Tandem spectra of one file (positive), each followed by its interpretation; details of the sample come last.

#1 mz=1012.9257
102.128: 100.0
85.102: 20.0 (C6H13+)
88.113: 9.1
184.073: 4.8
667.601: 3.4
Annotation: The ion is C65H122NO6+. Estimated probability 0.94. tR 988 s. Energy setting: 40.

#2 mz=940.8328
88.113: 100.0
619.563: 46.9
95.086: 37.9 (C7H11+)
81.071: 37.3 (C6H9+)
91.055: 26.9 (C7H7+)
67.055: 26.2 (C5H7+)
79.055: 19.8 (C6H7+)
93.070: 17.1 (C7H9+)
203.180: 16.3 (C15H23+)
119.086: 16.2 (C9H11+)
69.071: 15.2 (C5H9+)
643.564: 15.2
105.070: 14.9 (C8H9+)
625.519: 14.2 (C41H69O4+)
71.086: 14.1 (C5H11+)
131.086: 12.9 (C10H11+)
83.086: 12.9 (C6H11+)
107.086: 11.7 (C8H11+)
109.101: 11.4 (C8H13+)
269.226: 9.4 (C20H29+)
133.102: 9.2 (C10H13+)
121.101: 8.9 (C9H13+)
287.235: 7.3
593.550: 7.0 (C38H73O4+)
85.102: 6.7 (C6H13+)
89.116: 6.6
117.070: 6.3 (C9H9+)
159.117: 6.0 (C12H15+)
Annotation: The ion is C60H110NO6+. Likely class: Glycerolipids. Estimated probability 0.99. tR 989 s. Energy setting: 40.

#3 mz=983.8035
983.801: 100.0 (precursor)
81.070: 29.4 (C6H9+)
95.086: 29.2 (C7H11+)
93.070: 20.6 (C7H9+)
633.569: 17.4
79.055: 17.2 (C6H7+)
69.071: 15.4 (C5H9+)
91.055: 14.3 (C7H7+)
655.559: 13.3
634.574: 13.1 (C44H74O2+•)
683.587: 12.2
105.070: 11.9 (C8H9+)
632.568: 11.6
656.556: 11.5
102.128: 10.6
654.553: 10.4
121.102: 10.3 (C9H13+)
684.590: 10.2 (C48H76O2+•)
83.086: 10.1 (C6H11+)
82.074: 8.9
97.102: 8.7 (C7H13+)
107.086: 8.7 (C8H11+)
119.086: 8.7 (C9H11+)
96.089: 7.1
122.104: 7.0
109.102: 7.0 (C8H13+)
135.117: 6.2 (C10H15+)
149.132: 6.1 (C11H17+)
Annotation: Ion formula probably C63H108NaO6+. tR 989 s. Energy setting: 40.

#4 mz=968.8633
671.596: 100.0 (C44H79O4+)
599.503: 58.3 (C39H67O4+)
81.070: 53.3 (C6H9+)
67.055: 49.0 (C5H7+)
95.086: 40.6 (C7H11+)
79.055: 18.2 (C6H7+)
69.071: 17.9 (C5H9+)
93.070: 15.9 (C7H9+)
109.101: 15.6 (C8H13+)
91.055: 12.2 (C7H7+)
83.086: 11.3 (C6H11+)
105.070: 8.2 (C8H9+)
121.101: 8.2 (C9H13+)
97.102: 8.1 (C7H13+)
107.086: 7.8 (C8H11+)
123.117: 7.1 (C9H15+)
669.584: 6.3 (C44H77O4+)
645.580: 6.1 (C42H77O4+)
119.085: 5.2 (C9H11+)
263.236: 5.0 (C18H31O+)
135.117: 4.8 (C10H15+)
133.101: 3.9
627.534: 3.7
641.553: 3.6
951.826: 3.5
71.086: 3.5
673.612: 3.4
622.584: 3.3
Annotation: triacylglycerol; TG 59:5; C62H110O6; [M+NH4]+. tR 993 s. Energy setting: 40.

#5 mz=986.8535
88.113: 100.0 (C5H14N+)
102.128: 23.8 (C6H16N+)
74.097: 7.0 (C4H12N+)
85.102: 4.9 (C6H13+)
71.086: 3.7
Annotation: The ion is C65H112NO5+. Another ion of the same compound would help confirm this. Estimated probability 0.93. tR 994 s. Energy setting: 40.

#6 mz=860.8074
71.086: 100.0 (C5H11+)
587.539: 90.9 (C39H71O3+)
563.537: 76.2
85.102: 73.2 (C6H13+)
565.559: 59.7 (C37H73O3+)
537.520: 41.7
561.522: 40.7
81.070: 36.5 (C6H9+)
67.055: 28.1 (C5H7+)
95.086: 27.8 (C7H11+)
589.558: 27.1 (C39H73O3+)
93.070: 27.0 (C7H9+)
69.070: 25.2 (C5H9+)
88.113: 24.0
573.484: 19.1
83.086: 18.6 (C6H11+)
109.101: 16.1 (C8H13+)
97.102: 16.0 (C7H13+)
601.515: 15.3
79.055: 14.8 (C6H7+)
111.118: 11.0 (C8H15+)
60.081: 10.4
121.102: 10.3 (C9H13+)
Annotation: The ion is C55H106NO5+. Likely class: Glycerolipids. Estimated probability 0.97. tR 994 s. Energy setting: 40.

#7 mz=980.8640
659.597: 100.0 (C43H79O4+)
81.070: 61.3 (C6H9+)
91.055: 53.0 (C7H7+)
88.112: 48.9
95.086: 47.0 (C7H11+)
79.055: 36.3 (C6H7+)
105.070: 31.2 (C8H9+)
93.070: 29.0 (C7H9+)
119.086: 27.6 (C9H11+)
633.580: 26.5 (C41H77O4+)
623.503: 21.4 (C41H67O4+)
69.071: 20.8 (C5H9+)
133.101: 19.6 (C10H13+)
203.179: 16.9 (C15H23+)
683.595: 16.9 (C45H79O4+)
117.070: 16.1 (C9H9+)
109.101: 15.5 (C8H13+)
131.086: 14.9 (C10H11+)
83.086: 14.9 (C6H11+)
287.237: 13.4 (C20H31O+)
679.562: 13.2
71.086: 13.0 (C5H11+)
107.086: 12.9 (C8H11+)
269.225: 12.0
97.102: 11.9 (C7H13+)
121.101: 11.3 (C9H13+)
145.101: 11.3 (C11H13+)
661.614: 11.2 (C43H81O4+)
Annotation: The ion is C63H114NO6+. Likely class: Glycerolipids. Estimated probability 0.99. tR 997 s. Energy setting: 40.

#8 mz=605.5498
605.549: 100.0 (precursor)
95.086: 35.0 (C7H11+)
81.070: 31.9 (C6H9+)
57.071: 30.0 (C4H9+)
67.055: 29.5 (C5H7+)
69.071: 24.7 (C5H9+)
55.055: 21.6 (C4H7+)
83.086: 19.3 (C6H11+)
71.086: 16.2 (C5H11+)
109.101: 14.7 (C8H13+)
97.102: 13.0 (C7H13+)
79.055: 9.8 (C6H7+)
93.070: 9.3 (C7H9+)
85.102: 8.5 (C6H13+)
121.101: 8.5 (C9H13+)
265.252: 8.0 (C18H33O+)
135.117: 6.2 (C10H15+)
123.117: 5.3 (C9H15+)
107.086: 5.2 (C8H11+)
111.117: 3.9 (C8H15+)
267.267: 3.1
149.132: 2.5 (C11H17+)
137.132: 2.3 (C10H17+)
247.242: 2.2 (C18H31+)
53.039: 2.0 (C4H5+)
53.003: 1.4 (C3HO+)
91.055: 1.4 (C7H7+)
151.148: 1.4 (C11H19+)
Annotation: The ion is C39H73O4+. Likely class: Glycerolipids. Estimated probability 1.00. tR 997 s. Energy setting: 40.

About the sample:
Organism: Mus musculus
Acquired on: Thermo Q Exactive Plus Orbitrap
Time: 3 days post-surgery
Genotype: Fgf21 floxed control (wild type)
Material: heart
Method: positive ion mode, reversed phase C18
Treatment: sham surgery (control)
This injection: timepoint: 3 Days
Study: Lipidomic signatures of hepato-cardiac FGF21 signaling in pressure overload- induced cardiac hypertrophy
